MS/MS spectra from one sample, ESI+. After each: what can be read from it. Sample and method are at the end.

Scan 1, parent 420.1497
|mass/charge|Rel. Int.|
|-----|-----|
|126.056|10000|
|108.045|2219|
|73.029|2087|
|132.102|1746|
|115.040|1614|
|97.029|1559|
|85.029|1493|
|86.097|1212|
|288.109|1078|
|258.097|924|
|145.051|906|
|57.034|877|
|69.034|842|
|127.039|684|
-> Ion formula C17H26NO11+; adduct and structure open. It comes off at 4.0 min.
Peaks:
288.109: C12H18NO7+
145.051: C6H9O4+
132.102: C6H14NO2+
127.039: C6H7O3+
126.056: C6H8NO2+
115.040: C5H7O3+
108.045: C6H6NO+
97.029: C5H5O2+
86.097: C5H12N+
85.029: C4H5O2+
73.029: C3H5O2+
69.034: C4H5O+
57.034: C3H5O+

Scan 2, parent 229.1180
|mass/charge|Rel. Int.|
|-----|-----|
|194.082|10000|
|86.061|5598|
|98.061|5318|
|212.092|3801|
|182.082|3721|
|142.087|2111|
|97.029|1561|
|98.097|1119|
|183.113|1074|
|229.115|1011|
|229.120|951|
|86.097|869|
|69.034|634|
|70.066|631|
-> Ion formula C10H17N2O4+; adduct and structure open. It comes off at 4.0 min.
Peaks:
229.120: precursor
212.092: C10H14NO4+ loss of NH3
194.082: C10H12NO3+ loss of H2O + NH3
183.113: C9H15N2O2+ loss of CH2O2
182.082: C9H12NO3+ loss of CH5NO
142.087: C7H12NO2+ loss of C3H5NO2
98.097: C6H12N+
98.061: C5H8NO+
97.029: C5H5O2+
86.097: C5H12N+
86.061: C4H8NO+
70.066: C4H8N+
69.034: C4H5O+

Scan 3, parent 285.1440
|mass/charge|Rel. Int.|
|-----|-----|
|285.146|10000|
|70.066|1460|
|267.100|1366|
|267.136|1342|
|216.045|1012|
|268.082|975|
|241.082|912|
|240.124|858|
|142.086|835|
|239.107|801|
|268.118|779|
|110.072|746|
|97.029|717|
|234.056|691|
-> Ion formula C13H21N2O5+; adduct and structure open. This ion alone may not settle the call. It comes off at 4.0 min.
Peaks:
285.146: precursor
268.118: C13H18NO5+ loss of NH3
241.082: C10H13N2O5+ loss of C3H8
240.124: C12H18NO4+ loss of CH3NO
142.086: C7H12NO2+
97.029: C5H5O2+
70.066: C4H8N+

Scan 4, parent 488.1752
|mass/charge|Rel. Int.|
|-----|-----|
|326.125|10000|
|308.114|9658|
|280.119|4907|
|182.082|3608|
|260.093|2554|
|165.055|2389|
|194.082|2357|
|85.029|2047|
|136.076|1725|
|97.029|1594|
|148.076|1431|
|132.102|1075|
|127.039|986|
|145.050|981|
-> Ion formula C21H30NO12+; adduct and structure open. It comes off at 4.1 min.
Peaks:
326.125: C15H20NO7+
308.114: C15H18NO6+
280.119: C14H18NO5+
260.093: C14H14NO4+
194.082: C10H12NO3+
182.082: C9H12NO3+
165.055: C9H9O3+
148.076: C9H10NO+
145.050: C6H9O4+
136.076: C8H10NO+
132.102: C6H14NO2+
127.039: C6H7O3+
97.029: C5H5O2+
85.029: C4H5O2+

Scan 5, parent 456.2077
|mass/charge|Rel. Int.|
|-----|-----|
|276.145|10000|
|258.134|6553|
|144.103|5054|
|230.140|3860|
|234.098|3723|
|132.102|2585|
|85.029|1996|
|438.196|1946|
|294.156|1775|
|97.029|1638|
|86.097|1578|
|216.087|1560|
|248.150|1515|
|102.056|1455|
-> Ion formula C18H34NO12+; adduct and structure open. It comes off at 4.2 min.
Peaks:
294.156: C12H24NO7+
276.145: C12H22NO6+
258.134: C12H20NO5+
248.150: C11H22NO5+
234.098: C9H16NO6+
230.140: C11H20NO4+
216.087: C9H14NO5+
144.103: C7H14NO2+
132.102: C6H14NO2+
102.056: C4H8NO2+
97.029: C5H5O2+
86.097: C5H12N+
85.029: C4H5O2+

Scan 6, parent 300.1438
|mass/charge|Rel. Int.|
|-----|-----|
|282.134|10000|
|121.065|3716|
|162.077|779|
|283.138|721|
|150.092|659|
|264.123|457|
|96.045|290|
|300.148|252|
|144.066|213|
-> Ion C14H22NO6+, likely [M+H]+ of C14H21NO6; structure open. It comes off at 4.0 min.
Structure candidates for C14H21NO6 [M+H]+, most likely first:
Oc1ccc(CCNCC2(O)OCC(O)C(O)C2O)cc1 (in silico): 0.06
OCC1OC(O)(CNCCc2ccc(O)cc2)C(O)C1O (in silico): 0.05
other: 0.89
Peaks:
300.148: precursor
282.134: C14H20NO5+ loss of H2O
264.123: C14H18NO4+ loss of 2 H2O
162.077: C6H12NO4+
150.092: C9H12NO+
121.065: C8H9O+

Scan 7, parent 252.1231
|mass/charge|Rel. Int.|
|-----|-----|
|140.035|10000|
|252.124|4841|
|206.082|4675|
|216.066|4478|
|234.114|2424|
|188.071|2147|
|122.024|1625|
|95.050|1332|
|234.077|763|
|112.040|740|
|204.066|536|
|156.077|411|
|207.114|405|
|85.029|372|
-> Ion formula C13H18NO4+; adduct and structure open. It comes off at 4.1 min.
Peaks:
252.124: precursor
234.114: C13H16NO3+ loss of H2O
206.082: C11H12NO3+ loss of C2H6O
204.066: C11H10NO3+ loss of C2H8O
188.071: C11H10NO2+ loss of C2H8O2
140.035: C6H6NO3+
122.024: C6H4NO2+
112.040: C5H6NO2+
95.050: C6H7O+

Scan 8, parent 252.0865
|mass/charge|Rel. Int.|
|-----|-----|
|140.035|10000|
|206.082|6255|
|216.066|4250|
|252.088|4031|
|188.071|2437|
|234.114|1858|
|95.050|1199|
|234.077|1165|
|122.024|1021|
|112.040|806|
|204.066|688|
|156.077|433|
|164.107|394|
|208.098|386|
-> Ion formula C12H14NO5+; adduct and structure open. It comes off at 4.1 min.
Peaks:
252.088: precursor
234.077: C12H12NO4+ loss of H2O
216.066: C12H10NO3+ loss of 2 H2O
206.082: C11H12NO3+ loss of CH2O2
204.066: C11H10NO3+ loss of CH4O2
188.071: C11H10NO2+ loss of CH2O2 + H2O
140.035: C6H6NO3+
122.024: C6H4NO2+
112.040: C5H6NO2+
95.050: C6H7O+

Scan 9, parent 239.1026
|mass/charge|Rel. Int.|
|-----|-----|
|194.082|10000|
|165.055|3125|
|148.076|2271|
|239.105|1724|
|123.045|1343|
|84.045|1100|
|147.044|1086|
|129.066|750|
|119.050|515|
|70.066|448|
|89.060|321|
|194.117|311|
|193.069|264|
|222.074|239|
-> Ion formula C11H15N2O4+; adduct and structure open. Class: Carboxylic acids and derivatives. It comes off at 4.2 min.
Peaks:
239.105: precursor
194.082: C10H12NO3+ loss of CH3NO
165.055: C9H9O3+ loss of C2H6N2O
148.076: C9H10NO+ loss of C2H5NO3
147.044: C9H7O2+ loss of C2H8N2O2
129.066: C5H9N2O2+
123.045: C7H7O2+
119.050: C8H7O+
84.045: C4H6NO+
70.066: C4H8N+

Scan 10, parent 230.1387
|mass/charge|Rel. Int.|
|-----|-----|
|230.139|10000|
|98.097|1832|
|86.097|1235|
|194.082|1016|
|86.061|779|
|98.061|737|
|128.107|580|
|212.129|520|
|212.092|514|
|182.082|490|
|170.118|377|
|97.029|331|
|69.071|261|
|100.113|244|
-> Ion formula C11H20NO4+; adduct and structure open. Co-elutes with scan 5, which gives this ion as a fragment: possibly formed in the source. It comes off at 4.2 min.
Peaks:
230.139: precursor
212.129: C11H18NO3+ loss of H2O
182.082: C9H12NO3+ loss of C2H8O
170.118: C9H16NO2+ loss of C2H4O2
128.107: C7H14NO+
100.113: C6H14N+
98.097: C6H12N+
98.061: C5H8NO+
97.029: C5H5O2+
86.097: C5H12N+
86.061: C4H8NO+
69.071: C5H9+

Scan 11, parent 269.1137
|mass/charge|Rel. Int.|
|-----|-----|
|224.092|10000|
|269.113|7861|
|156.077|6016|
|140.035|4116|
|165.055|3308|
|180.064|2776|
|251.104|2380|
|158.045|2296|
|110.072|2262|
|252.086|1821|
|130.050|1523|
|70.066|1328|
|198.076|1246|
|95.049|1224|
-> Ion C12H17N2O5+, likely [M+H]+ of C12H16N2O5; structure open. It comes off at 4.1 min.
Peaks:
269.113: precursor
251.104: C12H15N2O4+ loss of H2O
224.092: C11H14NO4+ loss of CH3NO
198.076: C9H12NO4+ loss of C3H5NO
165.055: C9H9O3+
158.045: C6H8NO4+
140.035: C6H6NO3+
130.050: C5H8NO3+
95.049: C6H7O+
70.066: C4H8N+

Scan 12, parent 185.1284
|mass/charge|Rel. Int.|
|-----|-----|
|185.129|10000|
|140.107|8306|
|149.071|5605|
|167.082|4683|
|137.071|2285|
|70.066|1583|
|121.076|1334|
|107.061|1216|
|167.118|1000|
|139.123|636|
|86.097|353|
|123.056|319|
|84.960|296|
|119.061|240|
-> Ion formula C9H17N2O2+; adduct and structure open. It comes off at 4.2 min.
Peaks:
185.129: precursor
167.118: C9H15N2O+ loss of H2O
140.107: C8H14NO+ loss of CH3NO
139.123: C8H15N2+ loss of CH2O2
137.071: C7H9N2O+ loss of C2H8O
121.076: C7H9N2+ loss of C2H8O2
107.061: C6H7N2+ loss of C3H10O2
86.097: C5H12N+ loss of C4H5NO2
70.066: C4H8N+

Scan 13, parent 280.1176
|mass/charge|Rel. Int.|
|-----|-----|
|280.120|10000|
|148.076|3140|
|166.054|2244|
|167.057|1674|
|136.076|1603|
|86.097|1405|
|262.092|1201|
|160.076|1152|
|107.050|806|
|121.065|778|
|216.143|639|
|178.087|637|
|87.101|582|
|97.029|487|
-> Ion formula C14H18NO5+; adduct and structure open. May be an in-source fragment. It comes off at 4.1 min.
Peaks:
280.120: precursor
178.087: C10H12NO2+
160.076: C10H10NO+
148.076: C9H10NO+
136.076: C8H10NO+
121.065: C8H9O+
107.050: C7H7O+
97.029: C5H5O2+
86.097: C5H12N+

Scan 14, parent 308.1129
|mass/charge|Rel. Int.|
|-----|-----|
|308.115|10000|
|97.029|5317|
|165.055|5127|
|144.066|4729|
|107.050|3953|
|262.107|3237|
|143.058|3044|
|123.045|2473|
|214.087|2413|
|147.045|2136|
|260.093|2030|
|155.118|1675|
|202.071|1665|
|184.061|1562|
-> Ion formula C15H18NO6+; adduct and structure open. Class: Carboxylic acids and derivatives. It comes off at 4.1 min.
Peaks:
308.115: precursor
260.093: C14H14NO4+ loss of CH4O2
214.087: C13H12NO2+ loss of C2H6O4
202.071: C8H12NO5+
184.061: C8H10NO4+
165.055: C9H9O3+
147.045: C9H7O2+
144.066: C6H10NO3+
123.045: C7H7O2+
107.050: C7H7O+
97.029: C5H5O2+

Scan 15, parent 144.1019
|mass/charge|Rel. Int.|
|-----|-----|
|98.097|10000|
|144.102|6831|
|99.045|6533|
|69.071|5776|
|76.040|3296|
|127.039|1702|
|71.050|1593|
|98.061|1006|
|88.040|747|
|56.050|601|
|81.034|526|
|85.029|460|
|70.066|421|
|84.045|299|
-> Ion formula C7H14NO2+; adduct and structure open. Class: Carboxylic acids and derivatives. It comes off at 4.0 min.
Peaks:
144.102: precursor
99.045: C5H7O2+ loss of C2H7N
98.097: C6H12N+ loss of CH2O2
98.061: C5H8NO+ loss of C2H6O
88.040: C3H6NO2+ loss of C4H8
85.029: C4H5O2+ loss of C3H9N
81.034: C5H5O+ loss of C2H9NO
76.040: C2H6NO2+ loss of C5H8
71.050: C4H7O+ loss of C3H7NO
70.066: C4H8N+ loss of C3H6O2
69.071: C5H9+ loss of C2H5NO2
56.050: C3H6N+ loss of C4H8O2

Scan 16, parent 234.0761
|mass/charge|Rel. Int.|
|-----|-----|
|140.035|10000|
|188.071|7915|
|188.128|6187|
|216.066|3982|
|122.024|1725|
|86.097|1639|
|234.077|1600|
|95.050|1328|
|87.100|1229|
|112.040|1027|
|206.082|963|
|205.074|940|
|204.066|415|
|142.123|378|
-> Ion formula C12H12NO4+; adduct and structure open. It comes off at 4.2 min.
Peaks:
234.077: precursor
216.066: C12H10NO3+ loss of H2O
206.082: C11H12NO3+ loss of CO
204.066: C11H10NO3+ loss of CH2O
188.071: C11H10NO2+ loss of CH2O2
140.035: C6H6NO3+ loss of C6H6O
122.024: C6H4NO2+
112.040: C5H6NO2+
95.050: C6H7O+

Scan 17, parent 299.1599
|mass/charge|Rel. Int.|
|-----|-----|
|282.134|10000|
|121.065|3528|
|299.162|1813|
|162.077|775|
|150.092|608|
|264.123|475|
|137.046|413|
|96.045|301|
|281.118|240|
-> Ion formula C14H23N2O5+; adduct and structure open. It comes off at 4.0 min.
Peaks:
299.162: precursor
282.134: C14H20NO5+ loss of NH3
264.123: C14H18NO4+ loss of H2O + NH3
162.077: C6H12NO4+
150.092: C9H12NO+
121.065: C8H9O+

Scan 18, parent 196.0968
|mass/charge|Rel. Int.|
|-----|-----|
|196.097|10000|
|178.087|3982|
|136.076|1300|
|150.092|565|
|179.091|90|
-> Ion formula C10H14NO3+; adduct and structure open. It comes off at 4.2 min.
Peaks:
196.097: precursor
178.087: C10H12NO2+ loss of H2O
150.092: C9H12NO+ loss of CH2O2
136.076: C8H10NO+ loss of C2H4O2

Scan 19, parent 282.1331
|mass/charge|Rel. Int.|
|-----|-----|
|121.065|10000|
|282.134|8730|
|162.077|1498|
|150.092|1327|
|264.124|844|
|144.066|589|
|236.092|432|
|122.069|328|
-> Ion formula C14H20NO5+; adduct and structure open. It comes off at 4.1 min.
Peaks:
282.134: precursor
264.124: C14H18NO4+ loss of H2O
236.092: C12H14NO4+ loss of C2H6O
162.077: C6H12NO4+
150.092: C9H12NO+
144.066: C6H10NO3+
121.065: C8H9O+

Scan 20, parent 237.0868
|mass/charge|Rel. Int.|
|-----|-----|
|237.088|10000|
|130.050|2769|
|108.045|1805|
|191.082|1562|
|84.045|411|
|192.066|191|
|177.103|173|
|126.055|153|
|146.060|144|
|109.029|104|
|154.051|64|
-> Ion formula C11H13N2O4+; adduct and structure open. It comes off at 4.0 min.
Peaks:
237.088: precursor
192.066: C10H10NO3+ loss of CH3NO
191.082: C10H11N2O2+ loss of CH2O2
146.060: C9H8NO+ loss of C2H5NO3
130.050: C5H8NO3+
126.055: C6H8NO2+
108.045: C6H6NO+
84.045: C4H6NO+

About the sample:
Source given for the study: cereal vinegar sediment (food)
Mass spectrometer: Q Exactive HF-X
Run details: method: positive mode, HSS T3, Q Exactive HF-X; material: cereal vinegar sediment; extract: 80% methanol
Project: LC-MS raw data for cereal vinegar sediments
